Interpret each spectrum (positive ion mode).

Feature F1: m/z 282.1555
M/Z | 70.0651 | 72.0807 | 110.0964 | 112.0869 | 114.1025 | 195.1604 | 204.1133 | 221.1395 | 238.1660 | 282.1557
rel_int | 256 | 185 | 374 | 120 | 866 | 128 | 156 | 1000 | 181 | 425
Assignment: Ion formula C12H20N5O3+; adduct and structure open. Eluted at 5.3 min.
Peak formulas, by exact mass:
  m/z 282.1557 precursor
  m/z 238.1660 C11H20N5O+ (loss of CO2)
  m/z 204.1133 C11H14N3O+ (loss of CH6N2O2)
  m/z 195.1604 C10H19N4+ (loss of C2HNO3)
  m/z 114.1025 C5H12N3+
  m/z 112.0869 C5H10N3+
  m/z 110.0964 C7H12N+
  m/z 72.0807 C4H10N+
  m/z 70.0651 C4H8N+
Ranked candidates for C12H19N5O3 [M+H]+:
  N=C(N)NCCCCNC(=O)C1=NC(C(=O)O)CC=C1 (in silico) 0.13
  not listed 0.87

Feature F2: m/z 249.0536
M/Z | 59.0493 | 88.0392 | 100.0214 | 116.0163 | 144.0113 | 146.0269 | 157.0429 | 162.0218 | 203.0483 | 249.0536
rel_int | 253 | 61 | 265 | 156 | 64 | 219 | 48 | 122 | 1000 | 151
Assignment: Likely formula C8H12N2O5S ([M+H]+, ion C8H13N2O5S+). Likely class: Carboxylic acids and derivatives. Eluted at 5.4 min.
Peak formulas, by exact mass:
  m/z 249.0536 precursor
  m/z 203.0483 C7H11N2O3S+ (loss of CH2O2)
  m/z 162.0218 C5H8NO3S+ (loss of C3H5NO2)
  m/z 157.0429 C6H9N2OS+ (loss of C2H4O4)
  m/z 146.0269 C5H8NO2S+
  m/z 144.0113 C5H6NO2S+
  m/z 116.0163 C4H6NOS+
  m/z 100.0214 C4H6NS+
  m/z 88.0392 C3H6NO2+
  m/z 59.0493 C3H7O+

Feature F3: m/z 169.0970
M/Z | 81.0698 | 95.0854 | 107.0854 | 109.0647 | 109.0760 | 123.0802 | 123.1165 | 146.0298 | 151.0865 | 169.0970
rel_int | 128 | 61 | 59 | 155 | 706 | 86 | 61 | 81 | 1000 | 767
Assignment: Likely formula C8H12N2O2 ([M+H]+, ion C8H13N2O2+). Likely class: Azoles. Eluted at 5.4 min.
Peak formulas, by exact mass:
  m/z 169.0970 precursor
  m/z 151.0865 C8H11N2O+ (loss of H2O)
  m/z 109.0760 C6H9N2+ (loss of C2H4O2)
  m/z 109.0647 C7H9O+ (loss of CH4N2O)
  m/z 95.0854 C7H11+ (loss of CH2N2O2)
  m/z 81.0698 C6H9+ (loss of C2H4N2O2)

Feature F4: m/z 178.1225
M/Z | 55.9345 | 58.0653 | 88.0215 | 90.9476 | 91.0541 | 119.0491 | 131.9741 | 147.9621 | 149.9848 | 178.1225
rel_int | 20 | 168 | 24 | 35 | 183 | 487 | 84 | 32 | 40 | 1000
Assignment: Ion formula C11H16NO+; adduct and structure open. Eluted at 5.4 min.
Peak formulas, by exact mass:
  m/z 178.1225 precursor
  m/z 119.0491 C8H7O+ (loss of C3H9N)
  m/z 91.0541 C7H7+ (loss of C4H9NO)
  m/z 58.0653 C3H8N+
Ranked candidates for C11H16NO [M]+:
  (2-formylphenyl)methyl-trimethylazanium, C[N+](C)(C)Cc1ccccc1C=O 0.30
  (3-formylphenyl)methyl-trimethylazanium, C[N+](C)(C)Cc1cccc(C=O)c1 0.27
  trimethyl(phenacyl)azanium, C[N+](C)(C)CC(=O)c1ccccc1 0.10
  (4-formylphenyl)methyl-trimethylazanium, C[N+](C)(C)Cc1ccc(C=O)cc1 0.08
  not listed 0.25

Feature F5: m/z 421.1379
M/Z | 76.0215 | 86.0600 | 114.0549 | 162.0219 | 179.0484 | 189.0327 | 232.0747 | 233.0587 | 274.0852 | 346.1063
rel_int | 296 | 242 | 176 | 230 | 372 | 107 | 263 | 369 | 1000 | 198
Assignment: Likely formula C15H24N4O8S ([M+H]+, ion C15H25N4O8S+). Eluted at 5.4 min.
Peak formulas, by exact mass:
  m/z 346.1063 C13H20N3O6S+ (loss of C2H5NO2)
  m/z 274.0852 C10H16N3O4S+
  m/z 233.0587 C8H13N2O4S+
  m/z 232.0747 C8H14N3O3S+
  m/z 162.0219 C5H8NO3S+
  m/z 114.0549 C5H8NO2+
  m/z 86.0600 C4H8NO+
  m/z 76.0215 C2H6NS+

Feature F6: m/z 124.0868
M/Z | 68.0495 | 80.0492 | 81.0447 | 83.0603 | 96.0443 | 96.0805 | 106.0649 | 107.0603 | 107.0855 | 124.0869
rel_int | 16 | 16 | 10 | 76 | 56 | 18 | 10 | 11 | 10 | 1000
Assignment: Ion formula C6H10N3+; adduct and structure open. Eluted at 5.5 min.
Peak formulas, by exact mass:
  m/z 124.0869 precursor
  m/z 107.0603 C6H7N2+ (loss of NH3)
  m/z 83.0603 C4H7N2+ (loss of C2H3N)
  m/z 81.0447 C4H5N2+ (loss of C2H5N)
  m/z 80.0492 C5H6N+ (loss of CH4N2)
  m/z 68.0495 C4H6N+ (loss of C2H4N2)

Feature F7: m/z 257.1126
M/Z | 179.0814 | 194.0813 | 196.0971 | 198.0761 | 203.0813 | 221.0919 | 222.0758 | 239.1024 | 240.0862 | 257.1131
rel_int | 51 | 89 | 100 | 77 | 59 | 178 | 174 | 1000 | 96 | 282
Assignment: Likely formula C11H16N2O5 ([M+H]+, ion C11H17N2O5+). Eluted at 5.7 min.
Peak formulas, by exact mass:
  m/z 257.1131 precursor
  m/z 240.0862 C11H14NO5+ (loss of NH3)
  m/z 239.1024 C11H15N2O4+ (loss of H2O)
  m/z 222.0758 C11H12NO4+ (loss of H2O + NH3)
  m/z 221.0919 C11H13N2O3+ (loss of 2 H2O)
  m/z 203.0813 C11H11N2O2+ (loss of 3 H2O)
  m/z 198.0761 C9H12NO4+ (loss of C2H5NO)
  m/z 196.0971 C10H14NO3+ (loss of CH3NO2)
  m/z 194.0813 C10H12NO3+ (loss of CH5NO2)
  m/z 179.0814 C9H11N2O2+ (loss of C2H6O3)

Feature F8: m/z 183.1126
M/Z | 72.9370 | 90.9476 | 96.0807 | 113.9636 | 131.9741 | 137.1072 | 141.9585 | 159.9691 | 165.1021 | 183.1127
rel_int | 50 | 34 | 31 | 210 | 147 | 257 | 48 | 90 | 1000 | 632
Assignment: Ion formula C9H15N2O2+; adduct and structure open. Eluted at 5.7 min.
Peak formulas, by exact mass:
  m/z 183.1127 precursor
  m/z 165.1021 C9H13N2O+ (loss of H2O)
  m/z 137.1072 C8H13N2+ (loss of CH2O2)

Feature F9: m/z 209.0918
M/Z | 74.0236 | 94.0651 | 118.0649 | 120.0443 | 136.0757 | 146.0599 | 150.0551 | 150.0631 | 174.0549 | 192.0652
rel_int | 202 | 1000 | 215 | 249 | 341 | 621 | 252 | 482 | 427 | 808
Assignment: [M+H]+ of C10H12N2O3. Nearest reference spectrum Kynurenine, c1cccc(C(=O)CC(N)C(=O)O)c1N; the fit is partial, so an isomer is as likely. Eluted at 5.7 min.
Peak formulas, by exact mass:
  m/z 192.0652 C10H10NO3+ (loss of NH3)
  m/z 174.0549 C10H8NO2+ (loss of H2O + NH3)
  m/z 150.0551 C8H8NO2+ (loss of C2H5NO)
  m/z 146.0599 C9H8NO+ (loss of CH5NO2)
  m/z 136.0757 C8H10NO+ (loss of C2H3NO2)
  m/z 120.0443 C7H6NO+ (loss of C3H7NO2)
  m/z 118.0649 C8H8N+ (loss of C2H5NO3)
  m/z 94.0651 C6H8N+
  m/z 74.0236 C2H4NO2+

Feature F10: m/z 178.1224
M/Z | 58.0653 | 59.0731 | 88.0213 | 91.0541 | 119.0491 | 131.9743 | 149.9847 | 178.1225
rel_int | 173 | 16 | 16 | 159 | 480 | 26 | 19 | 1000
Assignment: Ion formula C11H16NO+; adduct and structure open. Likely class: Benzene and substituted derivatives. Eluted at 5.8 min.
Peak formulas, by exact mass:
  m/z 178.1225 precursor
  m/z 119.0491 C8H7O+ (loss of C3H9N)
  m/z 91.0541 C7H7+ (loss of C4H9NO)
  m/z 58.0653 C3H8N+
Ranked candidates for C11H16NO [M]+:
  (3-formylphenyl)methyl-trimethylazanium, C[N+](C)(C)Cc1cccc(C=O)c1 0.34
  (2-formylphenyl)methyl-trimethylazanium, C[N+](C)(C)Cc1ccccc1C=O 0.27
  trimethyl(phenacyl)azanium, C[N+](C)(C)CC(=O)c1ccccc1 0.16
  (4-formylphenyl)methyl-trimethylazanium, C[N+](C)(C)Cc1ccc(C=O)cc1 0.04
  not listed 0.19

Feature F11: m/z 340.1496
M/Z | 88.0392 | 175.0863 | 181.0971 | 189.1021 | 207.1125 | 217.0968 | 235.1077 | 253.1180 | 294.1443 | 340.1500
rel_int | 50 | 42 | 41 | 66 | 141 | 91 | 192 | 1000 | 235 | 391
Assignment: Likely formula C15H21N3O6 ([M+H]+, ion C15H22N3O6+). Eluted at 5.9 min.
Peak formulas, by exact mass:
  m/z 340.1500 precursor
  m/z 294.1443 C14H20N3O4+ (loss of CH2O2)
  m/z 253.1180 C12H17N2O4+ (loss of C3H5NO2)
  m/z 235.1077 C12H15N2O3+
  m/z 217.0968 C12H13N2O2+
  m/z 207.1125 C11H15N2O2+
  m/z 189.1021 C11H13N2O+
  m/z 181.0971 C9H13N2O2+
  m/z 175.0863 C10H11N2O+
  m/z 88.0392 C3H6NO2+
Ranked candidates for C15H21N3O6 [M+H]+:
  NC(COC(=O)C(N)COC(=O)C(N)Cc1ccccc1)C(=O)O 0.11
  NC(COC(=O)CCCc1ccc(CC(N)C(=O)O)nc1)C(=O)O (in silico) 0.08
  NC(Cc1cc(CC(N)C(=O)O)cc(CC(N)C(=O)O)c1)C(=O)O 0.04
  not listed 0.77

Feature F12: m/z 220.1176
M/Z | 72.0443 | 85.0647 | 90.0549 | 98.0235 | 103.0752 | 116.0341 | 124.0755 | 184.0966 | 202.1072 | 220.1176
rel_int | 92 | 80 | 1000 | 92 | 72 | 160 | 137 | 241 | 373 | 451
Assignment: [M+H]+, C9H17NO5, CC(C)(CO)C(O)C(=O)NCCC(=O)O, pantothenic acid [level 2]. Class: Organic oxygen compounds / Organooxygen compounds. Eluted at 5.9 min.
Peak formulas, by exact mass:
  m/z 220.1176 precursor
  m/z 202.1072 C9H16NO4+ (loss of H2O)
  m/z 184.0966 C9H14NO3+ (loss of 2 H2O)
  m/z 124.0755 C7H10NO+ (loss of C2H8O4)
  m/z 116.0341 C4H6NO3+
  m/z 103.0752 C5H11O2+
  m/z 98.0235 C4H4NO2+
  m/z 90.0549 C3H8NO2+
  m/z 85.0647 C5H9O+
  m/z 72.0443 C3H6NO+

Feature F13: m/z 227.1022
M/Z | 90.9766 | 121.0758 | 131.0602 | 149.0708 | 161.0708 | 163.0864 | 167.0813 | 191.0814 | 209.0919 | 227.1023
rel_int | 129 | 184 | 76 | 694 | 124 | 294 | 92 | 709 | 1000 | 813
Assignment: Likely formula C10H14N2O4 ([M+H]+, ion C10H15N2O4+). Eluted at 6.0 min.
Peak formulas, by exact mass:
  m/z 227.1023 precursor
  m/z 209.0919 C10H13N2O3+ (loss of H2O)
  m/z 191.0814 C10H11N2O2+ (loss of 2 H2O)
  m/z 167.0813 C8H11N2O2+ (loss of C2H4O2)
  m/z 163.0864 C9H11N2O+ (loss of CH2O2 + H2O)
  m/z 161.0708 C9H9N2O+ (loss of CH6O3)
  m/z 149.0708 C8H9N2O+ (loss of C2H6O3)
  m/z 131.0602 C8H7N2+ (loss of C2H8O4)
  m/z 121.0758 C7H9N2+

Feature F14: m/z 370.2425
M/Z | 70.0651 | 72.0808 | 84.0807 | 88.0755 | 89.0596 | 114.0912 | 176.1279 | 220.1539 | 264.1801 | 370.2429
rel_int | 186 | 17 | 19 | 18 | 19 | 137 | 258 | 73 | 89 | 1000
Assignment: Likely formula C16H35NO8 ([M+H]+, ion C16H36NO8+). Eluted at 6.0 min.
Peak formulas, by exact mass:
  m/z 370.2429 precursor
  m/z 264.1801 C12H26NO5+
  m/z 220.1539 C10H22NO4+
  m/z 176.1279 C8H18NO3+
  m/z 114.0912 C6H12NO+
  m/z 89.0596 C4H9O2+
  m/z 88.0755 C4H10NO+
  m/z 84.0807 C5H10N+
  m/z 72.0808 C4H10N+
  m/z 70.0651 C4H8N+
Ranked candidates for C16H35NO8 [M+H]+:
  OCCOCCNCCOCCOCCOCCOCCOCCO 0.19
  OCCOCCOCCOCCNCCOCCOCCOCCO 0.14
  OCCOCCOCCN(CCOCCO)CCOCCOCCO 0.12
  OCCOCCOCCOCCN(CCOCCO)CCOCCO (in silico) 0.03
  not listed 0.52

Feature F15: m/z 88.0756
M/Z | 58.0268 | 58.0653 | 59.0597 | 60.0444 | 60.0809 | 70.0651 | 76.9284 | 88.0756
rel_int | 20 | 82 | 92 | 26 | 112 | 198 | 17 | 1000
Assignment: Likely formula C4H9NO ([M+H]+, ion C4H10NO+). Eluted at 6.0 min.
Peak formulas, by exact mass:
  m/z 88.0756 precursor
  m/z 70.0651 C4H8N+ (loss of H2O)
  m/z 60.0809 C3H10N+ (loss of CO)
  m/z 60.0444 C2H6NO+ (loss of C2H4)
  m/z 58.0653 C3H8N+ (loss of CH2O)
Ranked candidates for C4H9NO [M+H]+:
  Butyramide, CCCC(N)=O 0.14
  Isobutyramide, CC(C)C(N)=O 0.06
  Morpholine, C1COCCN1 0.05
  3-ethylaziridin-2-ol, CCC1NC1O 0.04
  not listed 0.71

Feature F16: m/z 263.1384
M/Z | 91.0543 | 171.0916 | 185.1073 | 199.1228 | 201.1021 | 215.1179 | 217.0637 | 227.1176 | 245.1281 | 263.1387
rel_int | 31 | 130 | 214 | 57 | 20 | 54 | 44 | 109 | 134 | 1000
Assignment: Ion formula C14H19N2O3+; adduct and structure open. Eluted at 6.1 min.
Peak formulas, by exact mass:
  m/z 263.1387 precursor
  m/z 245.1281 C14H17N2O2+ (loss of H2O)
  m/z 227.1176 C14H15N2O+ (loss of 2 H2O)
  m/z 215.1179 C13H15N2O+ (loss of CH4O2)
  m/z 201.1021 C12H13N2O+ (loss of C2H6O2)
  m/z 199.1228 C13H15N2+ (loss of CH2O2 + H2O)
  m/z 185.1073 C12H13N2+ (loss of C2H6O3)
  m/z 171.0916 C11H11N2+ (loss of C3H8O3)
  m/z 91.0543 C7H7+

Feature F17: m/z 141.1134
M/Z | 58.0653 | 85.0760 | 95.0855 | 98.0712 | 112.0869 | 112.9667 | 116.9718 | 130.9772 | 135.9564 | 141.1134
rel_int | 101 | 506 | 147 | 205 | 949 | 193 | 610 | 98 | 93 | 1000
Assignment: Likely formula C6H12N4 ([M+H]+, ion C6H13N4+). Likely class: Diazinanes. Eluted at 6.2 min.
Peak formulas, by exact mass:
  m/z 141.1134 precursor
  m/z 112.0869 C5H10N3+ (loss of CH3N)
  m/z 98.0712 C4H8N3+ (loss of C2H5N)
  m/z 85.0760 C4H9N2+ (loss of C2H4N2)
  m/z 58.0653 C3H8N+ (loss of C3H5N3)
Ranked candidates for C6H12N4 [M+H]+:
  Methenamine, C1N2CN3CN1CN(C2)C3 0.30
  1,3,5,7-tetrazatricyclo[5.1.1.13,5]decane, C1N2CN1CN1CN(C1)C2 0.15
  not listed 0.55

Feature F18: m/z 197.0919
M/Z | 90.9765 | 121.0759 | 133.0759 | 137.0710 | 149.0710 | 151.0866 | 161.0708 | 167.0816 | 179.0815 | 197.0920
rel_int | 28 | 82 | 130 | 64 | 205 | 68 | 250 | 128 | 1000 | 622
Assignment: Ion formula C9H13N2O3+; adduct and structure open. Eluted at 6.2 min.
Peak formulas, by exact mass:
  m/z 197.0920 precursor
  m/z 179.0815 C9H11N2O2+ (loss of H2O)
  m/z 167.0816 C8H11N2O2+ (loss of CH2O)
  m/z 161.0708 C9H9N2O+ (loss of 2 H2O)
  m/z 151.0866 C8H11N2O+ (loss of CH2O2)
  m/z 149.0710 C8H9N2O+ (loss of CH4O2)
  m/z 137.0710 C7H9N2O+ (loss of C2H4O2)
  m/z 133.0759 C8H9N2+ (loss of CH2O2 + H2O)
  m/z 121.0759 C7H9N2+ (loss of C2H4O3)

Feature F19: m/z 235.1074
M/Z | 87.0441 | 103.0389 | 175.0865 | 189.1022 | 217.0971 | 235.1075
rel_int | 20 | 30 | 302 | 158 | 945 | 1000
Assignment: Likely formula C12H14N2O3 ([M+H]+, ion C12H15N2O3+). Eluted at 6.2 min.
Peak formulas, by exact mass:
  m/z 235.1075 precursor
  m/z 217.0971 C12H13N2O2+ (loss of H2O)
  m/z 189.1022 C11H13N2O+ (loss of CH2O2)
  m/z 175.0865 C10H11N2O+ (loss of C2H4O2)

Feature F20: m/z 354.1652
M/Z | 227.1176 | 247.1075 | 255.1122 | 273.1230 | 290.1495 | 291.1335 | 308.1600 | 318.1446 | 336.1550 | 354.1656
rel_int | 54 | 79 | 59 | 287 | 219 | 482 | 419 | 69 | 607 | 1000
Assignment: Likely formula C16H23N3O6 ([M+H]+, ion C16H24N3O6+). Likely class: Carboxylic acids and derivatives. Eluted at 6.3 min.
Peak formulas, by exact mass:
  m/z 354.1656 precursor
  m/z 336.1550 C16H22N3O5+ (loss of H2O)
  m/z 318.1446 C16H20N3O4+ (loss of 2 H2O)
  m/z 308.1600 C15H22N3O4+ (loss of CH2O2)
  m/z 291.1335 C15H19N2O4+ (loss of CH5NO2)
  m/z 290.1495 C15H20N3O3+ (loss of CH2O2 + H2O)
  m/z 273.1230 C15H17N2O3+ (loss of CH7NO3)
  m/z 255.1122 C15H15N2O2+ (loss of CH9NO4)
  m/z 247.1075 C13H15N2O3+
  m/z 227.1176 C14H15N2O+

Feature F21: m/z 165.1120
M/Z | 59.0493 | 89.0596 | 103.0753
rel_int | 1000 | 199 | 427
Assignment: Ion formula C7H17O4+; adduct and structure open. Likely class: Organooxygen compounds. Eluted at 6.3 min.
Peak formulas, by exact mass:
  m/z 103.0753 C5H11O2+ (loss of C2H6O2)
  m/z 89.0596 C4H9O2+ (loss of C3H8O2)
  m/z 59.0493 C3H7O+

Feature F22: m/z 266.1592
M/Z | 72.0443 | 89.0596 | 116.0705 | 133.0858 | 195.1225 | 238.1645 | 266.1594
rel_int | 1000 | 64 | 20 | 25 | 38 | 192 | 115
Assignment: Ion formula C11H24NO6+; adduct and structure open. Likely class: Carboxylic acids and derivatives. Eluted at 6.3 min.
Peak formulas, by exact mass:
  m/z 266.1594 precursor
  m/z 238.1645 C10H24NO5+ (loss of CO)
  m/z 89.0596 C4H9O2+
  m/z 72.0443 C3H6NO+

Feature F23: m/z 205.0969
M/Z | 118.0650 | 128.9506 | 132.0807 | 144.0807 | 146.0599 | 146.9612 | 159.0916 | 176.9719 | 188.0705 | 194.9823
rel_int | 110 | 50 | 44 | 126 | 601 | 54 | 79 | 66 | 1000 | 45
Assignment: Tryptophan, C11H12N2O2, [M+H]+, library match (level 2). SMILES NC(Cc1c[nH]c2ccccc12)C(=O)O The isomer O=C(O)CNCc1c[nH]c2ccccc12 fits about as well. Eluted at 6.4 min.
Peak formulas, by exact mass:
  m/z 188.0705 C11H10NO2+ (loss of NH3)
  m/z 159.0916 C10H11N2+ (loss of CH2O2)
  m/z 146.0599 C9H8NO+ (loss of C2H5NO)
  m/z 144.0807 C10H10N+ (loss of CH3NO2)
  m/z 132.0807 C9H10N+ (loss of C2H3NO2)
  m/z 118.0650 C8H8N+ (loss of C3H5NO2)

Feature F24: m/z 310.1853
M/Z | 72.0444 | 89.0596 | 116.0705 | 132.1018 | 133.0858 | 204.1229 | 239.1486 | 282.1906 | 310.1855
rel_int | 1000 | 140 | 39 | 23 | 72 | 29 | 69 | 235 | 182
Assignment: Ion formula C13H28NO7+; adduct and structure open. Eluted at 6.6 min.
Peak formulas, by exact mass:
  m/z 310.1855 precursor
  m/z 282.1906 C12H28NO6+ (loss of CO)
  m/z 239.1486 C10H23O6+ (loss of C3H5NO)
  m/z 133.0858 C6H13O3+
  m/z 89.0596 C4H9O2+
  m/z 72.0444 C3H6NO+

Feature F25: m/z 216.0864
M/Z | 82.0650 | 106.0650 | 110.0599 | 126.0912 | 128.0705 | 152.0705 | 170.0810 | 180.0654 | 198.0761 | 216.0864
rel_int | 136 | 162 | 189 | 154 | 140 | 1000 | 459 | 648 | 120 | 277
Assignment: Likely formula C9H13NO5 ([M+H]+, ion C9H14NO5+). Likely class: Carboxylic acids and derivatives. Eluted at 6.6 min.
Peak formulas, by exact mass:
  m/z 216.0864 precursor
  m/z 198.0761 C9H12NO4+ (loss of H2O)
  m/z 180.0654 C9H10NO3+ (loss of 2 H2O)
  m/z 170.0810 C8H12NO3+ (loss of CH2O2)
  m/z 152.0705 C8H10NO2+ (loss of CH2O2 + H2O)
  m/z 128.0705 C6H10NO2+ (loss of C3H4O3)
  m/z 126.0912 C7H12NO+ (loss of C2H2O4)
  m/z 110.0599 C6H8NO+
  m/z 106.0650 C7H8N+
  m/z 82.0650 C5H8N+

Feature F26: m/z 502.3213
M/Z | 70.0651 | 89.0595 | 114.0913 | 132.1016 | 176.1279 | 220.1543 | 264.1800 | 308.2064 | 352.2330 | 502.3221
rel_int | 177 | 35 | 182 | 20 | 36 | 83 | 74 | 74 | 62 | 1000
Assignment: Likely formula C22H47NO11 ([M+H]+, ion C22H48NO11+). Eluted at 6.6 min.
Peak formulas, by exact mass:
  m/z 502.3221 precursor
  m/z 352.2330 C16H34NO7+
  m/z 308.2064 C14H30NO6+
  m/z 264.1800 C12H26NO5+
  m/z 220.1543 C10H22NO4+
  m/z 176.1279 C8H18NO3+
  m/z 132.1016 C6H14NO2+
  m/z 114.0913 C6H12NO+
  m/z 89.0595 C4H9O2+
  m/z 70.0651 C4H8N+
Ranked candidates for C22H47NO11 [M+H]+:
  OCCOCCOCCOCCOCCNCCOCCOCCOCCOCCOCCO 0.08
  OCCOCCOCCOCCNCCOCCOCCOCCOCCOCCOCCO 0.06
  OCCOCCOCCOCCOCCN(CCO)CCOCCOCCOCCOCCO (in silico) 0.03
  not listed 0.83

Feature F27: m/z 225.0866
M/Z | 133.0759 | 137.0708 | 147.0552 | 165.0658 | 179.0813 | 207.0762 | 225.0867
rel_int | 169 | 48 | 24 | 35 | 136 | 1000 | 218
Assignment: Likely formula C10H12N2O4 ([M+H]+, ion C10H13N2O4+). Eluted at 6.6 min.
Peak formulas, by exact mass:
  m/z 225.0867 precursor
  m/z 207.0762 C10H11N2O3+ (loss of H2O)
  m/z 179.0813 C9H11N2O2+ (loss of CH2O2)
  m/z 137.0708 C7H9N2O+ (loss of C3H4O3)
  m/z 133.0759 C8H9N2+ (loss of C2H4O4)
Ranked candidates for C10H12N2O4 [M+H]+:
  3-[5-(2-carboxyethyl)pyrazin-2-yl]propanoic acid, O=C(O)CCc1cnc(CCC(=O)O)cn1 0.28
  not listed 0.72

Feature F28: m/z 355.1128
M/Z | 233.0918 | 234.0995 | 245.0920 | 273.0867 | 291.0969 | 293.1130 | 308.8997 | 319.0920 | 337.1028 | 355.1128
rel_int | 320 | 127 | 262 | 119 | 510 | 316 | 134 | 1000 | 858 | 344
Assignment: Likely formula C15H18N2O8 ([M+H]+, ion C15H19N2O8+). Eluted at 6.7 min.
Peak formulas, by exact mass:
  m/z 355.1128 precursor
  m/z 337.1028 C15H17N2O7+ (loss of H2O)
  m/z 319.0920 C15H15N2O6+ (loss of 2 H2O)
  m/z 293.1130 C14H17N2O5+ (loss of CH2O3)
  m/z 291.0969 C14H15N2O5+ (loss of CH2O2 + H2O)
  m/z 273.0867 C14H13N2O4+ (loss of CH6O4)
  m/z 245.0920 C13H13N2O3+
  m/z 234.0995 C12H14N2O3+•
  m/z 233.0918 C12H13N2O3+

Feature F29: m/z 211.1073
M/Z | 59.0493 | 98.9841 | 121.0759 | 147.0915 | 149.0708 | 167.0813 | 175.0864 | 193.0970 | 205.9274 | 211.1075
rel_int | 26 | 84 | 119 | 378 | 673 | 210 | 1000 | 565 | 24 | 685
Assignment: Likely formula C10H14N2O3 ([M+H]+, ion C10H15N2O3+). Eluted at 6.7 min.
Peak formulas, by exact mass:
  m/z 211.1075 precursor
  m/z 193.0970 C10H13N2O2+ (loss of H2O)
  m/z 175.0864 C10H11N2O+ (loss of 2 H2O)
  m/z 167.0813 C8H11N2O2+ (loss of C2H4O)
  m/z 149.0708 C8H9N2O+ (loss of C2H6O2)
  m/z 147.0915 C9H11N2+ (loss of CH2O2 + H2O)
  m/z 121.0759 C7H9N2+ (loss of C3H6O3)

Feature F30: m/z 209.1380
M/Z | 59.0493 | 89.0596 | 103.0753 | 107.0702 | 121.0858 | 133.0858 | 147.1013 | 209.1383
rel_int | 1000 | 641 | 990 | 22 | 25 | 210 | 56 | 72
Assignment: Ion formula C9H21O5+; adduct and structure open. Eluted at 6.7 min.
Peak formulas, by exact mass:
  m/z 209.1383 precursor
  m/z 147.1013 C7H15O3+ (loss of C2H6O2)
  m/z 133.0858 C6H13O3+ (loss of C3H8O2)
  m/z 103.0753 C5H11O2+
  m/z 89.0596 C4H9O2+
  m/z 59.0493 C3H7O+

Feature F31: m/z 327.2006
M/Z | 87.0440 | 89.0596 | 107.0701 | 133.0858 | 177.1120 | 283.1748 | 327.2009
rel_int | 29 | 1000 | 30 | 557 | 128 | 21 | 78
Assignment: Ion formula C14H31O8+; adduct and structure open. Likely class: Organooxygen compounds. Eluted at 6.8 min.
Peak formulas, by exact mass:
  m/z 327.2009 precursor
  m/z 177.1120 C8H17O4+
  m/z 133.0858 C6H13O3+
  m/z 89.0596 C4H9O2+

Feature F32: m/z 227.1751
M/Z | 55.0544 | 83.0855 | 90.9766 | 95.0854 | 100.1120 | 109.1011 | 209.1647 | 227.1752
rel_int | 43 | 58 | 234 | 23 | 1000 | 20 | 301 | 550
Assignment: Ion formula C12H23N2O2+; adduct and structure open. Eluted at 6.8 min.
Peak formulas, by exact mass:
  m/z 227.1752 precursor
  m/z 209.1647 C12H21N2O+ (loss of H2O)
  m/z 100.1120 C6H14N+
  m/z 83.0855 C6H11+
  m/z 55.0544 C4H7+

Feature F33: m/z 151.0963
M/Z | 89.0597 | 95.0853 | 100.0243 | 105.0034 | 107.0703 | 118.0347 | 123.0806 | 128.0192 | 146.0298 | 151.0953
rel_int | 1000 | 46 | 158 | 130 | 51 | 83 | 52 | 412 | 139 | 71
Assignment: Likely formula C6H14O4 ([M+H]+, ion C6H15O4+). Eluted at 6.8 min.
Peak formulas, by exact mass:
  m/z 151.0953 precursor
  m/z 107.0703 C4H11O3+ (loss of C2H4O)
  m/z 89.0597 C4H9O2+ (loss of C2H6O2)
Ranked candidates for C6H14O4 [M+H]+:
  Triethylene glycol, OCCOCCOCCO 0.58
  not listed 0.42

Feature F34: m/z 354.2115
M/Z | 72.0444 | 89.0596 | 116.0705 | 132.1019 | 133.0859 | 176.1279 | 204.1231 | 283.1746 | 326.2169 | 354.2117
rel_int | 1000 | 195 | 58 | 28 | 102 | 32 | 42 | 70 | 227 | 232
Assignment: Ion formula C15H32NO8+; adduct and structure open. Likely class: Carboxylic acids and derivatives. Eluted at 6.8 min.
Peak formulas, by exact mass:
  m/z 354.2117 precursor
  m/z 326.2169 C14H32NO7+ (loss of CO)
  m/z 283.1746 C12H27O7+ (loss of C3H5NO)
  m/z 204.1231 C9H18NO4+
  m/z 133.0859 C6H13O3+
  m/z 116.0705 C5H10NO2+
  m/z 89.0596 C4H9O2+
  m/z 72.0444 C3H6NO+

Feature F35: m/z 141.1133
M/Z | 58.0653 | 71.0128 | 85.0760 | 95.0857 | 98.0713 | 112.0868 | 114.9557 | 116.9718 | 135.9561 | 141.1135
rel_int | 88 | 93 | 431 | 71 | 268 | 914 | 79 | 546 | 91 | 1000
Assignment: Likely formula C6H12N4 ([M+H]+, ion C6H13N4+). Likely class: Diazinanes. Eluted at 6.9 min.
Peak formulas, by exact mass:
  m/z 141.1135 precursor
  m/z 112.0868 C5H10N3+ (loss of CH3N)
  m/z 98.0713 C4H8N3+ (loss of C2H5N)
  m/z 85.0760 C4H9N2+ (loss of C2H4N2)
  m/z 58.0653 C3H8N+ (loss of C3H5N3)
Ranked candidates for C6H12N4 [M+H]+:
  Methenamine, C1N2CN3CN1CN(C2)C3 0.30
  1,3,5,7-tetrazatricyclo[5.1.1.13,5]decane, C1N2CN1CN1CN(C1)C2 0.15
  not listed 0.55

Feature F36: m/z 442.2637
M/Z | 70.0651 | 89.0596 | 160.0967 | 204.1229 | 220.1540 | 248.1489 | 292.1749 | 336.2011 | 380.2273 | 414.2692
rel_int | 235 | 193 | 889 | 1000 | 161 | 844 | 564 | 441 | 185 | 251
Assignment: Best ion formula, uncertain: C19H40NO10+. Eluted at 7.0 min.
Peak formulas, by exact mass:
  m/z 414.2692 C18H40NO9+ (loss of CO)
  m/z 380.2273 C17H34NO8+ (loss of C2H6O2)
  m/z 336.2011 C15H30NO7+
  m/z 292.1749 C13H26NO6+
  m/z 248.1489 C11H22NO5+
  m/z 220.1540 C10H22NO4+
  m/z 204.1229 C9H18NO4+
  m/z 160.0967 C7H14NO3+
  m/z 89.0596 C4H9O2+
  m/z 70.0651 C4H8N+

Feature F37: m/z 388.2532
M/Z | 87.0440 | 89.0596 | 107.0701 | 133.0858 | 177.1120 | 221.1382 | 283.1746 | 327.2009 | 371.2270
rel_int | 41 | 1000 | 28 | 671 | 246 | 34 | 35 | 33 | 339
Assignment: Octaethylene glycol, OCCOCCOCCOCCOCCOCCOCCOCCO; C16H34O9, [M+NH4]+. No standard was run. Likely class: Organooxygen compounds. Eluted at 7.0 min.
Peak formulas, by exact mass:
  m/z 371.2270 C16H35O9+ (loss of NH3)
  m/z 177.1120 C8H17O4+
  m/z 133.0858 C6H13O3+
  m/z 89.0596 C4H9O2+
  m/z 87.0440 C4H7O2+
Ranked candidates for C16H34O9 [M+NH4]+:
  Octaethylene glycol, OCCOCCOCCOCCOCCOCCOCCOCCO 0.92
  not listed 0.08

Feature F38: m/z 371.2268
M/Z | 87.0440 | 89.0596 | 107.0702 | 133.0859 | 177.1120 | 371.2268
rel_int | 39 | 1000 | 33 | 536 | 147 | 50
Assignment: Ion formula C16H35O9+; adduct and structure open. Likely class: Organooxygen compounds. Eluted at 7.0 min.
Peak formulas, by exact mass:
  m/z 371.2268 precursor
  m/z 177.1120 C8H17O4+
  m/z 133.0859 C6H13O3+
  m/z 89.0596 C4H9O2+

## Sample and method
Organism: Komagataella phaffii
Acquired on: Q Exactive HF
Method: reverse phase, positive mode, DDA, Q Exactive HF
Title: Komagataella phaffii metabolites RP ACN
